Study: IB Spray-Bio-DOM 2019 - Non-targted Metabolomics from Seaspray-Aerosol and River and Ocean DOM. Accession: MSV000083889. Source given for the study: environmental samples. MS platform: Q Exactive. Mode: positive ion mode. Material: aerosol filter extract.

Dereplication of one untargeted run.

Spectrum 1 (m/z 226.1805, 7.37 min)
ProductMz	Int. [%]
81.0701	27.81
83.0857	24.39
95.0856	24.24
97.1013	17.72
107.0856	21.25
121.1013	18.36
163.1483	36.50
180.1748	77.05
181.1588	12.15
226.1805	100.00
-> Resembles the [M+H-H2O]+ spectrum of Brassylic acid (O=C(O)CCCCCCCCCCCC(=O)O, m/z 227.1642); the precursor differs by +HN -O. (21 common, 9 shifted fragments) That gives C13H24NO2+. Most simply O replaced by NH (such as acid to amide), position undetermined. The scaffold is a hypothesis.
Annotated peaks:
  m/z 81.0701 C6H9+
  m/z 83.0857 C6H11+
  m/z 95.0856 C7H11+
  m/z 97.1013 C7H13+
  m/z 107.0856 C8H11+
  m/z 163.1483 C12H19+
  m/z 180.1748 C12H22N+
  m/z 181.1588 C12H21O+
  m/z 226.1805 precursor

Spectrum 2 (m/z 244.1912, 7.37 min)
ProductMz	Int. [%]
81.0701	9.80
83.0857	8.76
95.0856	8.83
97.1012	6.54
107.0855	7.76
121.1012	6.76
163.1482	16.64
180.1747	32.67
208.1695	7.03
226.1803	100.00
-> C13H26NO3+; most likely C13H25NO3 as [M+H]+. No structure assigned. Class: Fatty Acyls.
Annotated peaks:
  m/z 81.0701 C6H9+
  m/z 83.0857 C6H11+
  m/z 95.0856 C7H11+
  m/z 97.1012 C7H13+
  m/z 107.0855 C8H11+
  m/z 163.1482 C12H19+
  m/z 180.1747 C12H22N+
  m/z 208.1695 C13H22NO+
  m/z 226.1803 C13H24NO2+
Possible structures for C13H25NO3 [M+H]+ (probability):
  13-amino-13-oxotridecanoic acid, NC(=O)CCCCCCCCCCCC(=O)O (in silico), p=0.21
  none of these, p=0.79

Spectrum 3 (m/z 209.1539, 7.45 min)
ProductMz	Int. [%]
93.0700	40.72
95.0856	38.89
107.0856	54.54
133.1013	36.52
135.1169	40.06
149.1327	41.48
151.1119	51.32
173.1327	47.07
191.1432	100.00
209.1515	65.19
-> Unknown.

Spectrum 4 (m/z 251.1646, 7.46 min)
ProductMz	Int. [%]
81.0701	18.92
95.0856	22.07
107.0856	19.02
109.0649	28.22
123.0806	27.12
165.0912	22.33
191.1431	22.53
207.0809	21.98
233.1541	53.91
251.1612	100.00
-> No annotation.

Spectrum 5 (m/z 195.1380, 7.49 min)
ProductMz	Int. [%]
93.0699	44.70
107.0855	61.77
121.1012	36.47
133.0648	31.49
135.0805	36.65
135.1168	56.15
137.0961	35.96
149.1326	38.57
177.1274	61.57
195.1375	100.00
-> The ion is C12H19O2+.
Annotated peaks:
  m/z 93.0699 C7H9+
  m/z 107.0855 C8H11+
  m/z 133.0648 C9H9O+
  m/z 135.0805 C9H11O+
  m/z 135.1168 C10H15+
  m/z 137.0961 C9H13O+
  m/z 149.1326 C11H17+
  m/z 177.1274 C12H17O+
  m/z 195.1375 precursor

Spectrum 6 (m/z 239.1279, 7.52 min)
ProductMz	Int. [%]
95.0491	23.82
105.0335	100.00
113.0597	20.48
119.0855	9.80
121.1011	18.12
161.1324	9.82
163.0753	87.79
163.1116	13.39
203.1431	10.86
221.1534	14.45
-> C13H19O4+; most likely C13H18O4 as [M+H]+. No structure assigned. Class: Benzene and substituted derivatives.
Annotated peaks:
  m/z 95.0491 C6H7O+
  m/z 105.0335 C7H5O+
  m/z 113.0597 C6H9O2+
  m/z 119.0855 C9H11+
  m/z 161.1324 C12H17+
  m/z 163.0753 C10H11O2+
  m/z 163.1116 C11H15O+

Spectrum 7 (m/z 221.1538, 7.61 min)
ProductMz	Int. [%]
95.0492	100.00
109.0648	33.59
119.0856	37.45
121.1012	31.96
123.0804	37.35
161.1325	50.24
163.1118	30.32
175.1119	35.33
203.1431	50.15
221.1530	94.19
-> The ion is C14H21O2+.
Annotated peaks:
  m/z 95.0492 C6H7O+
  m/z 109.0648 C7H9O+
  m/z 119.0856 C9H11+
  m/z 123.0804 C8H11O+
  m/z 161.1325 C12H17+
  m/z 163.1118 C11H15O+
  m/z 175.1119 C12H15O+
  m/z 203.1431 C14H19O+
  m/z 221.1530 precursor

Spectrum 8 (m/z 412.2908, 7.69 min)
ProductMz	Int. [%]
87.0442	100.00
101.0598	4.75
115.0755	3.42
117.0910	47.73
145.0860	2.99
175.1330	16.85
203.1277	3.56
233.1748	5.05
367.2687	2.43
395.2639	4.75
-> C19H42NO8+; most likely C19H38O8 as [M+NH4]+. No structure assigned.
Annotated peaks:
  m/z 87.0442 C4H7O2+
  m/z 101.0598 C5H9O2+
  m/z 117.0910 C6H13O2+
  m/z 175.1330 C9H19O3+
  m/z 233.1748 C12H25O4+
  m/z 395.2639 C19H39O8+
Possible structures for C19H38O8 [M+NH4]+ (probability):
  CC(O)COC(C)COC(C)COC(C)COC(C)COC(C)COC=O (in silico), p=0.14
  CC(COC(C)COC(C)COC(C)COC(C)COC(C)CO)OC=O (in silico), p=0.06
  none of these, p=0.80

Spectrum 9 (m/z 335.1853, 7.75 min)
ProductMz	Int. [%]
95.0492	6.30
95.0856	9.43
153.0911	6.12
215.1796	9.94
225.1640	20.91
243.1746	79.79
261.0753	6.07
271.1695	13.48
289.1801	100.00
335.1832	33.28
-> C19H27O5+; most likely C19H26O5 as [M+H]+. No structure assigned.
Annotated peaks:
  m/z 95.0492 C6H7O+
  m/z 95.0856 C7H11+
  m/z 153.0911 C9H13O2+
  m/z 215.1796 C16H23+
  m/z 225.1640 C17H21+
  m/z 243.1746 C17H23O+
  m/z 271.1695 C18H23O2+
  m/z 289.1801 C18H25O3+
  m/z 335.1832 precursor

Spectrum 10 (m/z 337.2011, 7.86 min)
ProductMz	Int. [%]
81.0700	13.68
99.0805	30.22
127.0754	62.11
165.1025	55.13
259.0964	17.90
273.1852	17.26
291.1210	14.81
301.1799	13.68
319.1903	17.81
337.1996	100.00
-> The ion is C19H29O5+.
Annotated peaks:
  m/z 81.0700 C6H9+
  m/z 99.0805 C6H11O+
  m/z 127.0754 C7H11O2+
  m/z 273.1852 C18H25O2+
  m/z 301.1799 C19H25O3+
  m/z 319.1903 C19H27O4+
  m/z 337.1996 precursor

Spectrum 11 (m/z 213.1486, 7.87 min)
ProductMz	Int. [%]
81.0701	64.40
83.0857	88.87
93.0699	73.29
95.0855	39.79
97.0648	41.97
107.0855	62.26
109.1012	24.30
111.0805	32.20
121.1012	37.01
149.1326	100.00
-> The ion is C12H21O3+.
Annotated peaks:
  m/z 81.0701 C6H9+
  m/z 83.0857 C6H11+
  m/z 93.0699 C7H9+
  m/z 95.0855 C7H11+
  m/z 97.0648 C6H9O+
  m/z 107.0855 C8H11+
  m/z 109.1012 C8H13+
  m/z 111.0805 C7H11O+
  m/z 149.1326 C11H17+

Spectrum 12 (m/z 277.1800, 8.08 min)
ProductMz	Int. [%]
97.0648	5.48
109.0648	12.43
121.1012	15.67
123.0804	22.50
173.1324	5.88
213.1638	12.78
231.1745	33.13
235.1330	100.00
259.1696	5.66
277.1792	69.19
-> The ion is C17H25O3+.
Annotated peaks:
  m/z 97.0648 C6H9O+
  m/z 109.0648 C7H9O+
  m/z 123.0804 C8H11O+
  m/z 173.1324 C13H17+
  m/z 213.1638 C16H21+
  m/z 231.1745 C16H23O+
  m/z 235.1330 C14H19O3+
  m/z 259.1696 C17H23O2+
  m/z 277.1792 precursor

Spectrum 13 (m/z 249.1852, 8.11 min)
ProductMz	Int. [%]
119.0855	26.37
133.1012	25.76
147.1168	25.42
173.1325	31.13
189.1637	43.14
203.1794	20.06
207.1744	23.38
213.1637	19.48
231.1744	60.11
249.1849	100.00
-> The ion is C16H25O2+. Class: Prenol lipids.
Annotated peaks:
  m/z 119.0855 C9H11+
  m/z 133.1012 C10H13+
  m/z 147.1168 C11H15+
  m/z 173.1325 C13H17+
  m/z 189.1637 C14H21+
  m/z 203.1794 C15H23+
  m/z 207.1744 C14H23O+
  m/z 213.1637 C16H21+
  m/z 231.1744 C16H23O+
  m/z 249.1849 precursor

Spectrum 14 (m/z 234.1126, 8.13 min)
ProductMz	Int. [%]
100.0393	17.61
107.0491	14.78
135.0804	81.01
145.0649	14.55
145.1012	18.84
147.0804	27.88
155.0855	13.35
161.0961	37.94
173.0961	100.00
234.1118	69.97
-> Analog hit: Metaxalone | Cc1cc(C)cc(OCC2CNC(=O)O2)c1 | [M+H]+ | delta +12.0000 | +C. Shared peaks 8, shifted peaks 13. Formula C13H15NO3, [M+H]+. The link is tentative.
Annotated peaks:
  m/z 100.0393 C4H6NO2+
  m/z 107.0491 C7H7O+
  m/z 135.0804 C9H11O+
  m/z 145.0649 C10H9O+
  m/z 145.1012 C11H13+
  m/z 147.0804 C10H11O+
  m/z 155.0855 C12H11+
  m/z 161.0961 C11H13O+
  m/z 173.0961 C12H13O+
  m/z 234.1118 precursor

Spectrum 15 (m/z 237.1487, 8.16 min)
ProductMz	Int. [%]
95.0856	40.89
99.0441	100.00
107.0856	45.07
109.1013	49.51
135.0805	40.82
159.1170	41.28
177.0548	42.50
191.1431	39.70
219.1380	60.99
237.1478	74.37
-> The ion is C14H21O3+.
Annotated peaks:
  m/z 95.0856 C7H11+
  m/z 99.0441 C5H7O2+
  m/z 107.0856 C8H11+
  m/z 109.1013 C8H13+
  m/z 135.0805 C9H11O+
  m/z 159.1170 C12H15+
  m/z 191.1431 C13H19O+
  m/z 219.1380 C14H19O2+
  m/z 237.1478 precursor

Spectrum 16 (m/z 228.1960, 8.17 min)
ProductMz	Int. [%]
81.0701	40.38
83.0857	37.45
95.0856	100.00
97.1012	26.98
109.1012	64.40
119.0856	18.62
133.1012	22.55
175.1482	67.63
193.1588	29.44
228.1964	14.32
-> The ion is C13H26NO2+. Class: Fatty Acyls.
Annotated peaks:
  m/z 81.0701 C6H9+
  m/z 83.0857 C6H11+
  m/z 95.0856 C7H11+
  m/z 97.1012 C7H13+
  m/z 109.1012 C8H13+
  m/z 119.0856 C9H11+
  m/z 133.1012 C10H13+
  m/z 175.1482 C13H19+
  m/z 193.1588 C13H21O+
  m/z 228.1964 precursor

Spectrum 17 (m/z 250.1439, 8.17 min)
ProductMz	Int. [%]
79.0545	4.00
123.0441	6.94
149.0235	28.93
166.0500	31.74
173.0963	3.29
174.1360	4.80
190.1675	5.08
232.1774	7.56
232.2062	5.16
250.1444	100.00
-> The ion is C14H20NO3+. Class: Benzene and substituted derivatives.
Annotated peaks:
  m/z 79.0545 C6H7+
  m/z 123.0441 C7H7O2+
  m/z 149.0235 C8H5O3+
  m/z 166.0500 C8H8NO3+
  m/z 173.0963 C12H13O+
  m/z 250.1444 precursor

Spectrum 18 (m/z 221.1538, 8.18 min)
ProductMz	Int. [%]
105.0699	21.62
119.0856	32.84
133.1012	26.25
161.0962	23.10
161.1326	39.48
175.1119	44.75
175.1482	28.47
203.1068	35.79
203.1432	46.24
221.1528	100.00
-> The ion is C14H21O2+.
Annotated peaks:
  m/z 105.0699 C8H9+
  m/z 119.0856 C9H11+
  m/z 133.1012 C10H13+
  m/z 161.0962 C11H13O+
  m/z 161.1326 C12H17+
  m/z 175.1119 C12H15O+
  m/z 175.1482 C13H19+
  m/z 203.1432 C14H19O+
  m/z 221.1528 precursor

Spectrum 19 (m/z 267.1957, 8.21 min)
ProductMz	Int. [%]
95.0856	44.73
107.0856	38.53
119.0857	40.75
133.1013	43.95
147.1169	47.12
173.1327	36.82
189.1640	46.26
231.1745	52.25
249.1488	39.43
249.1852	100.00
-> No confident match or formula.

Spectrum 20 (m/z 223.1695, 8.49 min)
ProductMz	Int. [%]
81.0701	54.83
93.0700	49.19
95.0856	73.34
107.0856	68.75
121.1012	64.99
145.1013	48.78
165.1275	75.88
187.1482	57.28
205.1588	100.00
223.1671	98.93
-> Unknown.

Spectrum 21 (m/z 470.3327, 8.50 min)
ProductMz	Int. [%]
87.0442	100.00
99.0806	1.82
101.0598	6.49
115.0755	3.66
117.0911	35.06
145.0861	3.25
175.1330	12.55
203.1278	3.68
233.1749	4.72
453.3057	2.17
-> C22H48NO9+; most likely C22H44O9 as [M+NH4]+. No structure assigned.
Annotated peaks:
  m/z 87.0442 C4H7O2+
  m/z 101.0598 C5H9O2+
  m/z 117.0911 C6H13O2+
  m/z 175.1330 C9H19O3+
  m/z 233.1749 C12H25O4+

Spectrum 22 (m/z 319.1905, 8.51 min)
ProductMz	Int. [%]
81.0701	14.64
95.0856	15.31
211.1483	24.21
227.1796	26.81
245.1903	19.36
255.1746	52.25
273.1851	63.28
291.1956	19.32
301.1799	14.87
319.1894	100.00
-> The ion is C19H27O4+.
Annotated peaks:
  m/z 81.0701 C6H9+
  m/z 95.0856 C7H11+
  m/z 211.1483 C16H19+
  m/z 227.1796 C17H23+
  m/z 245.1903 C17H25O+
  m/z 255.1746 C18H23O+
  m/z 273.1851 C18H25O2+
  m/z 291.1956 C18H27O3+
  m/z 301.1799 C19H25O3+
  m/z 319.1894 precursor

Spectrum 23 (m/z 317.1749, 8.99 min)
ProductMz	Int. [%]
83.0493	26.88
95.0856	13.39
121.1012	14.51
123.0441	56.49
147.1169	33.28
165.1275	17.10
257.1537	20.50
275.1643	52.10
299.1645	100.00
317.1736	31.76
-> The ion is C19H25O4+.
Annotated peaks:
  m/z 83.0493 C5H7O+
  m/z 95.0856 C7H11+
  m/z 123.0441 C7H7O2+
  m/z 147.1169 C11H15+
  m/z 165.1275 C11H17O+
  m/z 257.1537 C17H21O2+
  m/z 275.1643 C17H23O3+
  m/z 299.1645 C19H23O3+
  m/z 317.1736 precursor

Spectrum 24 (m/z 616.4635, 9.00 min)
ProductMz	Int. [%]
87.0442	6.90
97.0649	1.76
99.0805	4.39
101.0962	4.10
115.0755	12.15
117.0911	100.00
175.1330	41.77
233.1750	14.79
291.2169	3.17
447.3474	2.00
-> PPG (10), CC(O)COC(C)COC(C)COC(C)COC(C)COC(C)COC(C)COC(C)COC(C)COC(C)CO or a close isomer (C30H62O11, [M+NH4]+). Class: Organooxygen compounds.
Annotated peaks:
  m/z 87.0442 C4H7O2+
  m/z 99.0805 C6H11O+
  m/z 101.0962 C6H13O+
  m/z 115.0755 C6H11O2+
  m/z 117.0911 C6H13O2+
  m/z 175.1330 C9H19O3+
  m/z 233.1750 C12H25O4+
Possible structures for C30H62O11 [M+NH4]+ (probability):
  PPG (10), CC(O)COC(C)COC(C)COC(C)COC(C)COC(C)COC(C)COC(C)COC(C)COC(C)CO, p=0.48
  CC(O)COC(C)COC(C)COC(C)COC(C)COCC(C)OCC(C)OCC(C)OCC(C)OCC(C)O, p=0.10
  none of these, p=0.42

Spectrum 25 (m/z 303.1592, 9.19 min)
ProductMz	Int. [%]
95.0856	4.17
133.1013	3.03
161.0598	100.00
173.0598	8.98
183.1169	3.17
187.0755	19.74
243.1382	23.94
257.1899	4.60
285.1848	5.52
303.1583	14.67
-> The ion is C18H23O4+.
Annotated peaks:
  m/z 95.0856 C7H11+
  m/z 161.0598 C10H9O2+
  m/z 173.0598 C11H9O2+
  m/z 187.0755 C12H11O2+
  m/z 243.1382 C16H19O2+
  m/z 303.1583 precursor

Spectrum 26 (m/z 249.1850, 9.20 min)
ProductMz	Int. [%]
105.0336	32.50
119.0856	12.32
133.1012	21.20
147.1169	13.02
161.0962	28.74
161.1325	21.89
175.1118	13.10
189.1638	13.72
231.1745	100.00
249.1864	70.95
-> The ion is C16H25O2+.
Annotated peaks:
  m/z 105.0336 C7H5O+
  m/z 119.0856 C9H11+
  m/z 133.1012 C10H13+
  m/z 147.1169 C11H15+
  m/z 161.0962 C11H13O+
  m/z 161.1325 C12H17+
  m/z 175.1118 C12H15O+
  m/z 189.1638 C14H21+
  m/z 231.1745 C16H23O+
  m/z 249.1864 precursor

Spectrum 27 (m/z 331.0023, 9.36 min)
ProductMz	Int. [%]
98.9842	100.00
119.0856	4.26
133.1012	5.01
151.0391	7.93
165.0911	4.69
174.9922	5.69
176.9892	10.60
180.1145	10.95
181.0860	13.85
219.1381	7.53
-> Unassigned.

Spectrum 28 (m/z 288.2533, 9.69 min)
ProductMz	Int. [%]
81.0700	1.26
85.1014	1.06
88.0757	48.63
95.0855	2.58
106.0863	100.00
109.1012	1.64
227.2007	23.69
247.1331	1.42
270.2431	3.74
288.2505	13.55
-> Lauryl diethanolamide, CCCCCCCCCCCC(=O)N(CCO)CCO or a close isomer (C16H33NO3, [M+H]+). Class: Fatty Acyls.
Annotated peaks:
  m/z 88.0757 C4H10NO+
  m/z 106.0863 C4H12NO2+
  m/z 227.2007 C14H27O2+
  m/z 288.2505 precursor
Possible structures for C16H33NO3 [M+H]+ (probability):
  Lauryl diethanolamide, CCCCCCCCCCCC(=O)N(CCO)CCO, p=0.16
  none of these, p=0.84

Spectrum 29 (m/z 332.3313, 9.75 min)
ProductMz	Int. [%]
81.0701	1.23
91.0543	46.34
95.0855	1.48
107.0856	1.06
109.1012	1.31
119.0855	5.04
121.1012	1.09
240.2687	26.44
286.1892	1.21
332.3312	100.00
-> Benzyl-dimethyl-tetradecylammonium, CCCCCCCCCCCCCC[N+](C)(C)Cc1ccccc1 or a close isomer (C23H42N, [M]+). Class: Benzene and substituted derivatives.
Annotated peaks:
  m/z 91.0543 C7H7+
  m/z 119.0855 C9H11+
  m/z 240.2687 C16H34N+
  m/z 332.3312 precursor
Possible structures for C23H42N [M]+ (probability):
  Benzyl-dimethyl-tetradecylammonium, CCCCCCCCCCCCCC[N+](C)(C)Cc1ccccc1, p=0.96
  none of these, p=0.04

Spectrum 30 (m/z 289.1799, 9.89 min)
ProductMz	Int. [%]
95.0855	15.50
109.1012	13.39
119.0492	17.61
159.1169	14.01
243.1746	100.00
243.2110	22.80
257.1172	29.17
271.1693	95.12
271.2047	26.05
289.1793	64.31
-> The ion is C18H25O3+.
Annotated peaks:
  m/z 95.0855 C7H11+
  m/z 109.1012 C8H13+
  m/z 119.0492 C8H7O+
  m/z 159.1169 C12H15+
  m/z 243.1746 C17H23O+
  m/z 271.1693 C18H23O2+
  m/z 289.1793 precursor

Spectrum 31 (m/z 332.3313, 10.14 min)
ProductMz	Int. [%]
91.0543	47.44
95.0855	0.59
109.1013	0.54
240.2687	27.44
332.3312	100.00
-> Benzyl-dimethyl-tetradecylammonium, CCCCCCCCCCCCCC[N+](C)(C)Cc1ccccc1 or a close isomer (C23H42N, [M]+). Class: Benzene and substituted derivatives.
Annotated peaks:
  m/z 91.0543 C7H7+
  m/z 240.2687 C16H34N+
  m/z 332.3312 precursor
Possible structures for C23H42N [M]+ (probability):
  Benzyl-dimethyl-tetradecylammonium, CCCCCCCCCCCCCC[N+](C)(C)Cc1ccccc1, p=0.97
  none of these, p=0.03

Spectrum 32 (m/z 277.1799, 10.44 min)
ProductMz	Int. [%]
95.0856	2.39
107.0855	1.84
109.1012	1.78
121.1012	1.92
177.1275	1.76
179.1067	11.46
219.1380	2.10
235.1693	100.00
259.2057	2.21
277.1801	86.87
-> The ion is C17H25O3+.
Annotated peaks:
  m/z 179.1067 C11H15O2+
  m/z 235.1693 C15H23O2+
  m/z 277.1801 precursor

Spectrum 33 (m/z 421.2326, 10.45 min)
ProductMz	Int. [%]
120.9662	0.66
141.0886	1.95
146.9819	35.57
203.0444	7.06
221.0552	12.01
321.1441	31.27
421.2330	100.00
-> The ion is C18H39NaO7P+. Class: Organic phosphoric acids and derivatives.
Annotated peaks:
  m/z 141.0886 C6H14NaO2+
  m/z 146.9819 C2H5NaO4P+
  m/z 203.0444 C6H13NaO4P+
  m/z 221.0552 C6H15NaO5P+
  m/z 321.1441 C12H27NaO6P+
  m/z 421.2330 precursor

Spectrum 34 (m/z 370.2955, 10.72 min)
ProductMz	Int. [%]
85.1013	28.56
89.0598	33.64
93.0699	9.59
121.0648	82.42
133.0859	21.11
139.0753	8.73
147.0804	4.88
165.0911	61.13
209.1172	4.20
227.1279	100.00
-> C21H40NO4+; most likely C21H36O4 as [M+NH4]+. No structure assigned. Class: Phenol ethers.
Annotated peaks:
  m/z 85.1013 C6H13+
  m/z 93.0699 C7H9+
  m/z 121.0648 C8H9O+
  m/z 139.0753 C8H11O2+
  m/z 147.0804 C10H11O+
  m/z 165.0911 C10H13O2+
  m/z 227.1279 C12H19O4+
Possible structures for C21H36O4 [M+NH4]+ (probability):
  CCCCCCC(C)(C)c1ccc(OCCOCCOCCO)cc1, p=0.29
  none of these, p=0.71

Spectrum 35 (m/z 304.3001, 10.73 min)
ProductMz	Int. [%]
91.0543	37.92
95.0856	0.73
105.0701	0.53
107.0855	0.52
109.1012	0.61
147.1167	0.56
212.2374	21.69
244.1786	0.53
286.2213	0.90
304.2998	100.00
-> The ion is C21H38N+. Class: Benzene and substituted derivatives.
Annotated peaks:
  m/z 91.0543 C7H7+
  m/z 212.2374 C14H30N+
  m/z 304.2998 precursor

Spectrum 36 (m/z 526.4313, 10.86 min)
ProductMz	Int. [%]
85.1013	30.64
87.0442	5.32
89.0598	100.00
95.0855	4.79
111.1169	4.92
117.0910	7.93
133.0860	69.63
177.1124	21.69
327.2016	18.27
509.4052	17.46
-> C27H60NO8+; most likely C27H56O8 as [M+NH4]+. No structure assigned. Class: Organooxygen compounds.
Annotated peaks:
  m/z 85.1013 C6H13+
  m/z 87.0442 C4H7O2+
  m/z 95.0855 C7H11+
  m/z 111.1169 C8H15+
  m/z 117.0910 C6H13O2+
  m/z 327.2016 C14H31O8+
  m/z 509.4052 C27H57O8+
Possible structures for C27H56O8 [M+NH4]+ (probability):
  CCCCCCCCCCCCCOCCOCCOCCOCCOCCOCCOCCO, p=0.19
  CCCCCCCCCCCC(C)OCCOCCOCCOCCOCCOCCOCCO (in silico), p=0.10
  none of these, p=0.71

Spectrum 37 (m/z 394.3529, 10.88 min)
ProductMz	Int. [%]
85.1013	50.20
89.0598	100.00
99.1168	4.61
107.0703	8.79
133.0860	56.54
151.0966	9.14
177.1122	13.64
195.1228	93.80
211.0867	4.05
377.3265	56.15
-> C21H48NO5+; most likely C21H44O5 as [M+NH4]+. No structure assigned. Class: Organooxygen compounds.
Annotated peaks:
  m/z 85.1013 C6H13+
  m/z 99.1168 C7H15+
  m/z 107.0703 C4H11O3+
  m/z 151.0966 C6H15O4+
  m/z 195.1228 C8H19O5+
  m/z 377.3265 C21H45O5+
Possible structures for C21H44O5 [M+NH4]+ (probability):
  2-[2-[2-(2-tridecoxyethoxy)ethoxy]ethoxy]ethanol, CCCCCCCCCCCCCOCCOCCOCCOCCO, p=0.39
  2-[2-[2-[2-(11-methyldodecoxy)ethoxy]ethoxy]ethoxy]ethanol, CC(C)CCCCCCCCCCOCCOCCOCCOCCO, p=0.11
  CCCCCCCCCC(C)CCOCCOCCOCCOCCO (in silico), p=0.03
  none of these, p=0.47

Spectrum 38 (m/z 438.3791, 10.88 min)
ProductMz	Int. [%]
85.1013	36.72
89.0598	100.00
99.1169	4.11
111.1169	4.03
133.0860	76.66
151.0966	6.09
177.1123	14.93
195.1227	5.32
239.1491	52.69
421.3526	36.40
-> C23H52NO6+; most likely C23H48O6 as [M+NH4]+. No structure assigned. Class: Organooxygen compounds.
Annotated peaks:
  m/z 85.1013 C6H13+
  m/z 99.1169 C7H15+
  m/z 111.1169 C8H15+
  m/z 151.0966 C6H15O4+
  m/z 195.1227 C8H19O5+
  m/z 239.1491 C10H23O6+
  m/z 421.3526 C23H49O6+
Possible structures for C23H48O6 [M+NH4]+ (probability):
  2-[2-[2-[2-(2-tridecoxyethoxy)ethoxy]ethoxy]ethoxy]ethanol, CCCCCCCCCCCCCOCCOCCOCCOCCOCCO, p=0.30
  none of these, p=0.70
